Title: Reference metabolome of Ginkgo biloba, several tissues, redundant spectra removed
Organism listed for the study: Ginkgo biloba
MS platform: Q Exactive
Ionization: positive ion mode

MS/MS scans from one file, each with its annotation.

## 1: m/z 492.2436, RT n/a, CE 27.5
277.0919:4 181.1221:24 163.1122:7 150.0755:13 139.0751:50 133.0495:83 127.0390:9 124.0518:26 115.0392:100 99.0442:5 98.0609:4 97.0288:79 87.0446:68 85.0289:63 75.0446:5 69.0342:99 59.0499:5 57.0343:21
C22H38NO11+; most likely C22H34O11 as [M+NH4]+. No structure assigned. (p = 0.99).
Peak assignments: m/z 277.0919 C11H17O8+; m/z 181.1221 C11H17O2+; m/z 163.1122 C11H15O+; m/z 150.0755 C5H12NO4+; m/z 139.0751 C8H11O2+; m/z 133.0495 C5H9O4+; m/z 127.0390 C6H7O3+; m/z 124.0518 C7H8O2+•; m/z 115.0392 C5H7O3+; m/z 99.0442 C5H7O2+; m/z 97.0288 C5H5O2+; m/z 87.0446 C4H7O2+; m/z 85.0289 C4H5O2+; m/z 75.0446 C3H7O2+; m/z 69.0342 C4H5O+; m/z 59.0499 C3H7O+; m/z 57.0343 C3H5O+

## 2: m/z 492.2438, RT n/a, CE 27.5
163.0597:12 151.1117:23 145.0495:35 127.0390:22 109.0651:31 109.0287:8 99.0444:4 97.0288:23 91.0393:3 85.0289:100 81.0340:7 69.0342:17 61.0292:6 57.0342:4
C22H38NO11+; most likely C22H34O11 as [M+NH4]+. No structure assigned. (p = 1.00).
Peak assignments: m/z 163.0597 C6H11O5+; m/z 151.1117 C10H15O+; m/z 145.0495 C6H9O4+; m/z 127.0390 C6H7O3+; m/z 109.0651 C7H9O+; m/z 109.0287 C6H5O2+; m/z 99.0444 C5H7O2+; m/z 97.0288 C5H5O2+; m/z 85.0289 C4H5O2+; m/z 81.0340 C5H5O+; m/z 69.0342 C4H5O+; m/z 61.0292 C2H5O2+

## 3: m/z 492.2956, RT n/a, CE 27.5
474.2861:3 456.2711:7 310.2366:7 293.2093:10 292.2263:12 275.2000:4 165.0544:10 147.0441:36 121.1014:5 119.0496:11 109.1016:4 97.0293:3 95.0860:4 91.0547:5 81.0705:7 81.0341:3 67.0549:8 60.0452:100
Ion formula C27H42NO7+; adduct and structure open. (p = 0.95).
Peak assignments: m/z 165.0544 C9H9O3+; m/z 147.0441 C9H7O2+; m/z 121.1014 C9H13+; m/z 119.0496 C8H7O+; m/z 95.0860 C7H11+; m/z 91.0547 C7H7+; m/z 81.0705 C6H9+; m/z 67.0549 C5H7+; m/z 60.0452 C2H6NO+

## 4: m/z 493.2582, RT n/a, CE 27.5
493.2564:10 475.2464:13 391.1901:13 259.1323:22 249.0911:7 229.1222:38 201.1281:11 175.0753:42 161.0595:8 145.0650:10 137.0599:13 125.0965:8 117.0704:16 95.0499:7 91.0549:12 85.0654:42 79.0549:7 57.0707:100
Ion formula C30H37O6+; adduct and structure open. (p = 0.98).
Peak assignments: m/z 493.2564 C30H37O6+ (precursor); m/z 391.1901 C25H27O4+; m/z 259.1323 C16H19O3+; m/z 249.0911 C17H13O2+; m/z 229.1222 C15H17O2+; m/z 201.1281 C14H17O+; m/z 175.0753 C11H11O2+; m/z 161.0595 C10H9O2+; m/z 145.0650 C10H9O+; m/z 137.0599 C8H9O2+; m/z 125.0965 C8H13O+; m/z 117.0704 C9H9+; m/z 95.0499 C6H7O+; m/z 91.0549 C7H7+; m/z 85.0654 C5H9O+; m/z 79.0549 C6H7+; m/z 57.0707 C4H9+

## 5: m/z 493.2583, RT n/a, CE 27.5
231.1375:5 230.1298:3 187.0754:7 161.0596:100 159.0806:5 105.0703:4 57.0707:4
Ion formula C30H37O6+; adduct and structure open. (p = 0.98).
Peak assignments: m/z 231.1375 C15H19O2+; m/z 187.0754 C12H11O2+; m/z 161.0596 C10H9O2+; m/z 159.0806 C11H11O+; m/z 57.0707 C4H9+

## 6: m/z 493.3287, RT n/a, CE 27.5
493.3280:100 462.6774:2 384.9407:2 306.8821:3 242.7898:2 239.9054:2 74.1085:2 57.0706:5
Unassigned.

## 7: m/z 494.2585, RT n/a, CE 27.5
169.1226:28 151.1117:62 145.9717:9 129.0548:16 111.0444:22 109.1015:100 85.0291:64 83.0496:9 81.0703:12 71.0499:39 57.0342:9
C22H40NO11+; most likely C22H36O11 as [M+NH4]+. No structure assigned. (p = 0.98).
Peak assignments: m/z 169.1226 C10H17O2+; m/z 151.1117 C10H15O+; m/z 129.0548 C6H9O3+; m/z 111.0444 C6H7O2+; m/z 109.1015 C8H13+; m/z 85.0291 C4H5O2+; m/z 83.0496 C5H7O+; m/z 81.0703 C6H9+; m/z 71.0499 C4H7O+; m/z 57.0342 C3H5O+

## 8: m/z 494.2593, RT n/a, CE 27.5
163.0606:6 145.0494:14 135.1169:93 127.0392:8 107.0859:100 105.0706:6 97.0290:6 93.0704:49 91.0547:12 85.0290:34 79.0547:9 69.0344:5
C22H40NO11+; most likely C22H36O11 as [M+NH4]+. No structure assigned. Class: Prenol lipids. (p = 0.98).
Peak assignments: m/z 163.0606 C6H11O5+; m/z 145.0494 C6H9O4+; m/z 135.1169 C10H15+; m/z 127.0392 C6H7O3+; m/z 107.0859 C8H11+; m/z 105.0706 C8H9+; m/z 97.0290 C5H5O2+; m/z 93.0704 C7H9+; m/z 91.0547 C7H7+; m/z 85.0290 C4H5O2+; m/z 79.0547 C6H7+; m/z 69.0344 C4H5O+

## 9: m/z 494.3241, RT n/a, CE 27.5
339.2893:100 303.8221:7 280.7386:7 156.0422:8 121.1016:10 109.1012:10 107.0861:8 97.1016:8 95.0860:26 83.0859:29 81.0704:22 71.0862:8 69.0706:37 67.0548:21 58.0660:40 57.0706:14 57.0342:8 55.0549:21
C24H49NO7P+; most likely C24H48NO7P as [M+H]+. No structure assigned. Class: Glycerophospholipids. (p = 0.94).
Peak assignments: m/z 339.2893 C21H39O3+; m/z 156.0422 C3H11NO4P+; m/z 121.1016 C9H13+; m/z 109.1012 C8H13+; m/z 107.0861 C8H11+; m/z 97.1016 C7H13+; m/z 95.0860 C7H11+; m/z 83.0859 C6H11+; m/z 81.0704 C6H9+; m/z 71.0862 C5H11+; m/z 69.0706 C5H9+; m/z 67.0548 C5H7+; m/z 58.0660 C3H8N+; m/z 57.0706 C4H9+; m/z 57.0342 C3H5O+; m/z 55.0549 C4H7+
Structure candidates for C24H48NO7P [M+H]+, most likely first: CCCCCCCCC=CCCCCCCCC(=O)OCC(O)COP(=O)(O)OCCNC (in silico) 0.12; other 0.88

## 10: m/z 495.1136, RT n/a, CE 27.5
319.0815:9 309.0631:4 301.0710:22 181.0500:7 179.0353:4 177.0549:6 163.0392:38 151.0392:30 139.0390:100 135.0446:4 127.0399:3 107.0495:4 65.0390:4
C22H23O13+; most likely C22H22O13 as [M+H]+. No structure assigned. (p = 0.94).
Peak assignments: m/z 319.0815 C16H15O7+; m/z 301.0710 C16H13O6+; m/z 181.0500 C9H9O4+; m/z 177.0549 C10H9O3+; m/z 163.0392 C9H7O3+; m/z 151.0392 C8H7O3+; m/z 139.0390 C7H7O3+

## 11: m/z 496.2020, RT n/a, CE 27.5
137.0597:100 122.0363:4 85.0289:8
C20H34NO13+; most likely C20H30O13 as [M+NH4]+. No structure assigned. (p = 1.00).
Peak assignments: m/z 137.0597 C8H9O2+; m/z 85.0289 C4H5O2+

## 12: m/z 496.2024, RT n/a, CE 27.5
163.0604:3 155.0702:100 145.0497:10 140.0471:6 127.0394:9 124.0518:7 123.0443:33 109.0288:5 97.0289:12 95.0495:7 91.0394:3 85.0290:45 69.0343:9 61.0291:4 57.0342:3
C20H34NO13+; most likely C20H30O13 as [M+NH4]+. No structure assigned. Class: Organooxygen compounds. (p = 1.00).
Peak assignments: m/z 155.0702 C8H11O3+; m/z 145.0497 C6H9O4+; m/z 127.0394 C6H7O3+; m/z 123.0443 C7H7O2+; m/z 109.0288 C6H5O2+; m/z 97.0289 C5H5O2+; m/z 95.0495 C6H7O+; m/z 85.0290 C4H5O2+; m/z 69.0343 C4H5O+

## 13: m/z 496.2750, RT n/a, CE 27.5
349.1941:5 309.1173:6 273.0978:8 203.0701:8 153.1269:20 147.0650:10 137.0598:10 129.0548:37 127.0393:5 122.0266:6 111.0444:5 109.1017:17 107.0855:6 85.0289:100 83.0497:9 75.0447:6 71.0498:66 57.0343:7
C22H42NO11+; most likely C22H38O11 as [M+NH4]+. No structure assigned. (p = 0.95).
Peak assignments: m/z 309.1173 C12H21O9+; m/z 203.0701 C12H11O3+; m/z 153.1269 C10H17O+; m/z 147.0650 C6H11O4+; m/z 137.0598 C8H9O2+; m/z 129.0548 C6H9O3+; m/z 127.0393 C6H7O3+; m/z 111.0444 C6H7O2+; m/z 109.1017 C8H13+; m/z 107.0855 C8H11+; m/z 85.0289 C4H5O2+; m/z 83.0497 C5H7O+; m/z 75.0447 C3H7O2+; m/z 71.0498 C4H7O+; m/z 57.0343 C3H5O+

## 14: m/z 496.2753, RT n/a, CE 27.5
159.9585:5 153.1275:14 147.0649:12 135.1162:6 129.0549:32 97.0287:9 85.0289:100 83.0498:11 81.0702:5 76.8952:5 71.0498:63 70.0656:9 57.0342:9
C22H42NO11+; most likely C22H38O11 as [M+NH4]+. No structure assigned. (p = 0.97).
Peak assignments: m/z 153.1275 C10H17O+; m/z 147.0649 C6H11O4+; m/z 135.1162 C10H15+; m/z 129.0549 C6H9O3+; m/z 97.0287 C5H5O2+; m/z 85.0289 C4H5O2+; m/z 83.0498 C5H7O+; m/z 81.0702 C6H9+; m/z 71.0498 C4H7O+; m/z 57.0342 C3H5O+

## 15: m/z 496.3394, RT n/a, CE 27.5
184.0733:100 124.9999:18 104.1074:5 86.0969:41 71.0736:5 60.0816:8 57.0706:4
LPC 16:0, C24H50NO7P, [M+H]+; lysophosphatidylcholine by its class-specific fragments. Branching and the place of the chain on the backbone are not determined.
Peak assignments: m/z 184.0733 C5H15NO4P+; m/z 124.9999 C2H6O4P+; m/z 104.1074 C5H14NO+; m/z 86.0969 C5H12N+; m/z 60.0816 C3H10N+; m/z 57.0706 C4H9+

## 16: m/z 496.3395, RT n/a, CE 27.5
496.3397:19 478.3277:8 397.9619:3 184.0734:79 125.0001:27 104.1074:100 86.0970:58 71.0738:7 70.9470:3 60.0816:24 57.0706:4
Fragments are those of a lysophosphatidylcholine. Mass fits LPC 16:0, C24H50NO7P, as [M+H]+. Branching and the place of the chain on the backbone are not determined.
Peak assignments: m/z 496.3397 C24H51NO7P+ (precursor); m/z 184.0734 C5H15NO4P+; m/z 125.0001 C2H6O4P+; m/z 104.1074 C5H14NO+; m/z 86.0970 C5H12N+; m/z 60.0816 C3H10N+; m/z 57.0706 C4H9+

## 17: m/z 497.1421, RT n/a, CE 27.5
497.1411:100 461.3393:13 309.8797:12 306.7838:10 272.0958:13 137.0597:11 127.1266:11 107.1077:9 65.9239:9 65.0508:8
No annotation.

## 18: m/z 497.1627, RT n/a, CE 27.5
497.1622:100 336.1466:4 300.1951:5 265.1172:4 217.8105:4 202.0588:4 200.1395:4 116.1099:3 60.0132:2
No confident match or formula.

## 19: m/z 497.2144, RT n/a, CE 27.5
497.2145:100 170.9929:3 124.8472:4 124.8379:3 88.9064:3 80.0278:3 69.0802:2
No confident match or formula.

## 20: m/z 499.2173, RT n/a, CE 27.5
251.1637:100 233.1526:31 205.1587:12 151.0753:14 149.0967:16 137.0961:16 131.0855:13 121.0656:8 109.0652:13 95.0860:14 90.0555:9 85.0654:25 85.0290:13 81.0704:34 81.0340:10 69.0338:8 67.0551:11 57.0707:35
Ion formula C24H35O11+; adduct and structure open. (p = 0.94).
Peak assignments: m/z 251.1637 C15H23O3+; m/z 205.1587 C14H21O+; m/z 151.0753 C9H11O2+; m/z 149.0967 C10H13O+; m/z 137.0961 C9H13O+; m/z 131.0855 C10H11+; m/z 121.0656 C8H9O+; m/z 109.0652 C7H9O+; m/z 95.0860 C7H11+; m/z 85.0654 C5H9O+; m/z 85.0290 C4H5O2+; m/z 81.0704 C6H9+; m/z 81.0340 C5H5O+; m/z 69.0338 C4H5O+; m/z 67.0551 C5H7+; m/z 57.0707 C4H9+

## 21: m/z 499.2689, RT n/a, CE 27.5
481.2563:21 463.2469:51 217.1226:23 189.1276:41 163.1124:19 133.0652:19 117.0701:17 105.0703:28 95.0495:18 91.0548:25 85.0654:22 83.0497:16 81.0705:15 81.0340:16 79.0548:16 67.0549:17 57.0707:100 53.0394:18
Ion formula C29H39O7+; adduct and structure open. (p = 0.96).
Peak assignments: m/z 463.2469 C29H35O5+ (loss of 2 H2O); m/z 217.1226 C14H17O2+; m/z 189.1276 C13H17O+; m/z 163.1124 C11H15O+; m/z 133.0652 C9H9O+; m/z 117.0701 C9H9+; m/z 105.0703 C8H9+; m/z 95.0495 C6H7O+; m/z 91.0548 C7H7+; m/z 85.0654 C5H9O+; m/z 83.0497 C5H7O+; m/z 81.0705 C6H9+; m/z 81.0340 C5H5O+; m/z 79.0548 C6H7+; m/z 67.0549 C5H7+; m/z 57.0707 C4H9+; m/z 53.0394 C4H5+
Structure candidates, most likely first: Illicidione C, C=CCC1CC2(O)CC(C(C)(C)O)OC2=C(CC2=C3OC(C(C)(C)O)CC3(O)CC(CC=C)C2=O)C1=O as [M+H-H2O]+ 0.28; C=C1OC2CC(C)(O)C1(C)CC2C12CCC3(O1)C1C(O2)C2OC24CC=CC(=O)C4(C)C1CCC3(C)O as [M+H]+ 0.04; other 0.68

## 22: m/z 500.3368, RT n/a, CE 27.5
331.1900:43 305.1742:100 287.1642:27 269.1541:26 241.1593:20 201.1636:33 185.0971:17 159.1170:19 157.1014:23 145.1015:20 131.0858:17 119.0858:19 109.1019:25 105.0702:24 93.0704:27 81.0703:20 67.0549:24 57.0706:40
Ion formula C30H46NO5+; adduct and structure open. (p = 0.90).
Peak assignments: m/z 331.1900 C20H27O4+; m/z 305.1742 C18H25O4+; m/z 287.1642 C18H23O3+; m/z 269.1541 C18H21O2+; m/z 241.1593 C17H21O+; m/z 201.1636 C15H21+; m/z 185.0971 C13H13O+; m/z 159.1170 C12H15+; m/z 157.1014 C12H13+; m/z 145.1015 C11H13+; m/z 131.0858 C10H11+; m/z 119.0858 C9H11+; m/z 109.1019 C8H13+; m/z 105.0702 C8H9+; m/z 93.0704 C7H9+; m/z 81.0703 C6H9+; m/z 67.0549 C5H7+; m/z 57.0706 C4H9+

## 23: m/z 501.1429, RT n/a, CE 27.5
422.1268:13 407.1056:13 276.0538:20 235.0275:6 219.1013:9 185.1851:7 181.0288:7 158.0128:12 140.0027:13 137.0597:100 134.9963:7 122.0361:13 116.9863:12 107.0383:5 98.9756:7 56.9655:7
Not annotated.

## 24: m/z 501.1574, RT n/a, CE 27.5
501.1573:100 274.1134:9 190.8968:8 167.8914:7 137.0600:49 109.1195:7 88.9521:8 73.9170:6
Unknown.

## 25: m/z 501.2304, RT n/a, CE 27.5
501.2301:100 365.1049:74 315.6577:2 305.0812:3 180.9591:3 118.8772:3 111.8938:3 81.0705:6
C22H38NaO11+; most likely C22H38O11 as [M+Na]+. No structure assigned. (p = 0.94).
Peak assignments: m/z 501.2301 C22H38NaO11+ (precursor); m/z 365.1049 C12H22NaO11+; m/z 81.0705 C6H9+

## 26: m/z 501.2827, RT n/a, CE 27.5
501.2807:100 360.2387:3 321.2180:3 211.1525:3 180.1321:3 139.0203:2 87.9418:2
No confident match or formula.

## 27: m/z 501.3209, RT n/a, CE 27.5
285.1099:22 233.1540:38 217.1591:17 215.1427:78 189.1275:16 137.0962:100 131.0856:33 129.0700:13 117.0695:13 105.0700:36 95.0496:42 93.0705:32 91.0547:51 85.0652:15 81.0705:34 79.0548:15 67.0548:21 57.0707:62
Ion formula C30H45O6+; adduct and structure open. (p = 0.98).
Peak assignments: m/z 233.1540 C15H21O2+; m/z 217.1591 C15H21O+; m/z 215.1427 C15H19O+; m/z 189.1275 C13H17O+; m/z 137.0962 C9H13O+; m/z 131.0856 C10H11+; m/z 129.0700 C10H9+; m/z 117.0695 C9H9+; m/z 105.0700 C8H9+; m/z 95.0496 C6H7O+; m/z 93.0705 C7H9+; m/z 91.0547 C7H7+; m/z 85.0652 C5H9O+; m/z 81.0705 C6H9+; m/z 79.0548 C6H7+; m/z 67.0548 C5H7+; m/z 57.0707 C4H9+

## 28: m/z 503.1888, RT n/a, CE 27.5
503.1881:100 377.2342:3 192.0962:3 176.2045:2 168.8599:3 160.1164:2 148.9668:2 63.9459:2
No confident match or formula.

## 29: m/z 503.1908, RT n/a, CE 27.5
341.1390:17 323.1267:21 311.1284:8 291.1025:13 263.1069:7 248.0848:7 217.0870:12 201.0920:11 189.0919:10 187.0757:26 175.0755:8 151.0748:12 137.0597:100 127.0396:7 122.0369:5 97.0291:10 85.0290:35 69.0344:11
Ion formula C26H31O10+; adduct and structure open. (p = 0.99).
Peak assignments: m/z 341.1390 C20H21O5+; m/z 311.1284 C19H19O4+; m/z 291.1025 C19H15O3+; m/z 263.1069 C18H15O2+; m/z 217.0870 C13H13O3+; m/z 201.0920 C13H13O2+; m/z 189.0919 C12H13O2+; m/z 187.0757 C12H11O2+; m/z 175.0755 C11H11O2+; m/z 151.0748 C9H11O2+; m/z 137.0597 C8H9O2+; m/z 127.0396 C6H7O3+; m/z 97.0291 C5H5O2+; m/z 85.0290 C4H5O2+; m/z 69.0344 C4H5O+
